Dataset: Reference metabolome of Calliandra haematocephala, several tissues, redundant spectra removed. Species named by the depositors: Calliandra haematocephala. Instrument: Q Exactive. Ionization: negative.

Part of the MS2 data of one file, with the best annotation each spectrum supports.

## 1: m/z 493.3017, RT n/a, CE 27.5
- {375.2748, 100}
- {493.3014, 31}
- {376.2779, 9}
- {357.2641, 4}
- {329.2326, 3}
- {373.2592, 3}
Ion formula probably C24H45O10-. Confidence 0.51.

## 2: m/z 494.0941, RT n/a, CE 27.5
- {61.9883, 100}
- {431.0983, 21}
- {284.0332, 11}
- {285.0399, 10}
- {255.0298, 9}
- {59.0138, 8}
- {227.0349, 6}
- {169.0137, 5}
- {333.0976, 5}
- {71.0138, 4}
Main product ions: 285.0399 C15H9O6-, 59.0138 C2H3O2-. The ion is best explained as C21H20NO13-.

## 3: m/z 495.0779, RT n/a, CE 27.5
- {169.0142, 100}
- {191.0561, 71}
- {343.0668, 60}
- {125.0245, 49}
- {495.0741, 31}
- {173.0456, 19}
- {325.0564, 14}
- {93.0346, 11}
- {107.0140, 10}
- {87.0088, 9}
Fragments: 343.0668 C14H15O10-, 325.0564 C14H13O9-, 191.0561 C7H11O6-, 173.0456 C7H9O5-, 169.0142 C7H5O5-, 125.0245 C6H5O3-. Level 3: C21H20O14 | [M-H]- | 3,4-di-O-galloylquinic acid or isomer | C1(OC(=O)c2cc(O)c(O)c(O)c2)CC(O)(C(=O)O)CC(O)C1OC(=O)c1cc(O)c(O)c(O)c1

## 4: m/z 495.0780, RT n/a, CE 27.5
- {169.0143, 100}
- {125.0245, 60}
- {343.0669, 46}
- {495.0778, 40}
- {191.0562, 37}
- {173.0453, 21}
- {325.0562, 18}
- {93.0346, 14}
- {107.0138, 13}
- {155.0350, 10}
Peaks explained: 191.0562 C7H11O6-, 173.0453 C7H9O5-, 169.0143 C7H5O5-, 125.0245 C6H5O3-. [M-H]- of C21H20O14. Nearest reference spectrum 3,4-di-O-galloylquinic acid, c1(O)c(O)cc(C(=O)OC2CC(O)(C(=O)O)CC(O)C2OC(=O)c2cc(O)c(O)c(O)c2)cc1O; the fit is partial, so an isomer is as likely.

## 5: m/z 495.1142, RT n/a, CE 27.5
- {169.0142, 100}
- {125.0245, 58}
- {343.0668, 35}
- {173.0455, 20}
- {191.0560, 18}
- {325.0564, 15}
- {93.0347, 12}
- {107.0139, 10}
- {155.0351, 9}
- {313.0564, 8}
Fragment formulas: 343.0668 C14H15O10-, 325.0564 C14H13O9-, 191.0560 C7H11O6-, 173.0455 C7H9O5-, 169.0142 C7H5O5-, 125.0245 C6H5O3-. Likely formula C22H24O13 ([M-H]-, ion C22H23O13-). Confidence 0.97.

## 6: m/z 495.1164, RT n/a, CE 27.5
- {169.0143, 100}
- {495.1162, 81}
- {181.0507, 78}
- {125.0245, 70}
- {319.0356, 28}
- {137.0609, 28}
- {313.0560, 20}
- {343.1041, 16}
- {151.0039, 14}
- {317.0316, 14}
Peaks explained: 181.0507 C9H9O4-, 169.0143 C7H5O5-, 137.0609 C8H9O2-, 125.0245 C6H5O3-. Likely formula C22H24O13 ([M-H]-, ion C22H23O13-). Confidence 0.98.

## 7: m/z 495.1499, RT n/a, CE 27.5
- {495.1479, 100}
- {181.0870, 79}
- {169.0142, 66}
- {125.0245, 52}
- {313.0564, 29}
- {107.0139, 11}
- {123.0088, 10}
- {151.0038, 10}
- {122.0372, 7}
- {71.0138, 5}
Peaks explained: 313.0564 C13H13O9-, 181.0870 C10H13O3-, 169.0142 C7H5O5-, 125.0245 C6H5O3-. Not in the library, but it fragments like Eucalmaidin B (CC(C)(O)C1CC=C(C(=O)OCC2OC(Oc3c(O)cc(C(=O)O)cc3O)C(O)C(O)C2O)CC1) offset by -2.0157 = -H2. 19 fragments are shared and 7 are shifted. That gives C23H28O12 ([M-H]-). The scaffold is a hypothesis.

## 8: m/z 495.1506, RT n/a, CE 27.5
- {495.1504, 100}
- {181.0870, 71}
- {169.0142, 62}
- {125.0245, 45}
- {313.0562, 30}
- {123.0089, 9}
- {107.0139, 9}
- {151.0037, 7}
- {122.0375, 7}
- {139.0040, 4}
Fragments: 313.0562 C13H13O9-, 181.0870 C10H13O3-, 169.0142 C7H5O5-, 125.0245 C6H5O3-. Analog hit: Eucalmaidin B | CC(C)(O)C1CC=C(C(=O)OCC2OC(Oc3c(O)cc(C(=O)O)cc3O)C(O)C(O)C2O)CC1 | [M-H]- | delta -2.0157 | -H2. (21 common, 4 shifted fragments) That gives C23H28O12 ([M-H]-). The formula is firmer than the structure.

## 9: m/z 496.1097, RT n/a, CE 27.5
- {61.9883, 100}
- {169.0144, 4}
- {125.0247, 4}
Precursor ion composition C21H22NO13-; no structure assigned.

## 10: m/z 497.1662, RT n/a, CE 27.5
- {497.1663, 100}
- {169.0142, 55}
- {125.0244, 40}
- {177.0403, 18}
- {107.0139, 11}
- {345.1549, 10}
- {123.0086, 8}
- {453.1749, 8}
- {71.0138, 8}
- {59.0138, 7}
Fragments: 345.1549 C16H25O8-, 177.0403 C6H9O6-, 169.0142 C7H5O5-, 125.0244 C6H5O3-, 71.0138 C3H3O2-, 59.0138 C2H3O2-. Likely formula C23H30O12 ([M-H]-, ion C23H29O12-). Confidence 0.98.

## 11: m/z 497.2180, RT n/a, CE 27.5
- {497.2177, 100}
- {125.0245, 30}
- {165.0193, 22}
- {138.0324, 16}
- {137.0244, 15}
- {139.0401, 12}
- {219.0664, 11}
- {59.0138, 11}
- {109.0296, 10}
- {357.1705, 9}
Assigned ions: 165.0193 C8H5O4-, 125.0245 C6H5O3-. Ion formula C28H33O8-; adduct and structure open. Confidence 0.97.

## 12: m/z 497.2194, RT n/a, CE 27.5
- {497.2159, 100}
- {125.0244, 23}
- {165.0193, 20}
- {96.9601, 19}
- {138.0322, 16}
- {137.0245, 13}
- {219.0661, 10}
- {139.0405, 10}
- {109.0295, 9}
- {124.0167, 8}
Fragment formulas: 219.0661 C12H11O4-, 165.0193 C8H5O4-, 137.0245 C7H5O3-, 125.0244 C6H5O3-. Likely formula C28H34O8 ([M-H]-, ion C28H33O8-). Confidence 0.97.

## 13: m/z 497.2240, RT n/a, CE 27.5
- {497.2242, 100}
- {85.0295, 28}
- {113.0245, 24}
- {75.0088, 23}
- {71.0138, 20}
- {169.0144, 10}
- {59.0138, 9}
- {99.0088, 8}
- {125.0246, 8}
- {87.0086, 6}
Peaks explained: 113.0245 C5H5O3-, 85.0295 C4H5O2-, 75.0088 C2H3O3-, 71.0138 C3H3O2-. Level 3: related to the [M+HCOO]- ion of 1-Octen-3-yl primeveroside, C=CC(CCCCC)OC1OC(COC2OCC(O)C(O)C2O)C(O)C(O)C1O, with +CH2O (+30.0106 Da). (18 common, 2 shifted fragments) That gives C20H36O11 ([M+HCOO]-). The link is tentative.

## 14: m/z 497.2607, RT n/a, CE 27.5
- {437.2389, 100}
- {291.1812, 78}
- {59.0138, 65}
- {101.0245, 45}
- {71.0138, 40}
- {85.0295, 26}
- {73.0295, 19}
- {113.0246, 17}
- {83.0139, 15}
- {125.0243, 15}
Main product ions: 437.2389 C20H37O10-, 291.1812 C14H27O6-, 101.0245 C4H5O3-, 85.0295 C4H5O2-, 71.0138 C3H3O2-, 59.0138 C2H3O2-. Likely formula C20H38O10 ([M+CH3COO]-, ion C22H41O12-). Confidence 0.76.
Candidates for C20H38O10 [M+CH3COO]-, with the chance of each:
  CCCCCCCCOC1OC(COC2OC(C)C(O)C(O)C2O)C(O)C(O)C1O (0.09)
  CCC(CCOC1OC(COC2OC(C)C(O)C(O)C2O)C(O)C(O)C1O)C(C)C (in silico) (0.05)
  CCCCCCCCOC1OC(CO)C(O)C(OC2OC(C)C(O)C(O)C2O)C1O (0.04)
  CCCCCCCCOC1OC(CO)C(OC2OC(C)C(O)C(O)C2O)C(O)C1O (0.04)
  something else (0.78)

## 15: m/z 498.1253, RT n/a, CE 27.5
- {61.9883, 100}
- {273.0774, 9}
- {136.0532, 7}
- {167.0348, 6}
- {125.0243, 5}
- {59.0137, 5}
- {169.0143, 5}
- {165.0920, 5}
Fragment formulas: 273.0774 C15H13O5-, 167.0348 C8H7O4-. The ion is best explained as C21H24NO13-.

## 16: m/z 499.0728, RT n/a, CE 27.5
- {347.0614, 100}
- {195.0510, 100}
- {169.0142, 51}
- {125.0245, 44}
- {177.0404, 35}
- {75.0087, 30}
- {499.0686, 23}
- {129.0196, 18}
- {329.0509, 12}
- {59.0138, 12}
Fragments: 347.0614 C13H15O11-, 195.0510 C6H11O7-. Likely formula C20H20O15 ([M-H]-, ion C20H19O15-). Confidence 1.00.

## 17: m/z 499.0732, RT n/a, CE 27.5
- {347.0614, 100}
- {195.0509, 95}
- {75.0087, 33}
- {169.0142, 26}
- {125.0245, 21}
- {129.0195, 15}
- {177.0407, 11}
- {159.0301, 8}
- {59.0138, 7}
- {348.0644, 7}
Fragments: 347.0614 C13H15O11-, 195.0509 C6H11O7-, 75.0087 C2H3O3-. Likely formula C20H20O15 ([M-H]-, ion C20H19O15-). Confidence 1.00.

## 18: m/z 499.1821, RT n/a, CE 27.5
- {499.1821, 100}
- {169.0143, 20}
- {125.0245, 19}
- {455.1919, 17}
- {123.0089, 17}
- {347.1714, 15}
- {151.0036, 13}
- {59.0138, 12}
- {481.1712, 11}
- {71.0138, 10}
Fragments: 481.1712 C23H29O11-, 455.1919 C22H31O10-, 347.1714 C16H27O8-, 169.0143 C7H5O5-, 125.0245 C6H5O3-, 59.0138 C2H3O2-. Ion formula C23H31O12-; adduct and structure open. Confidence 1.00.

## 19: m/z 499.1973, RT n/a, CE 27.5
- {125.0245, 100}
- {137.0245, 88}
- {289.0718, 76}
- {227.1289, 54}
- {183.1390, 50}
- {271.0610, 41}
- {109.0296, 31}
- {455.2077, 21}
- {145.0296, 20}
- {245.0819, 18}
Assigned ions: 289.0718 C15H13O6-, 137.0245 C7H5O3-, 125.0245 C6H5O3-. Ion formula C27H31O9-; adduct and structure open. Confidence 1.00.

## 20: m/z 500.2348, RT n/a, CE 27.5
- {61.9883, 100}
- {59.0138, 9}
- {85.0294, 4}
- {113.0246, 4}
The ion is best explained as C20H38NO13-.
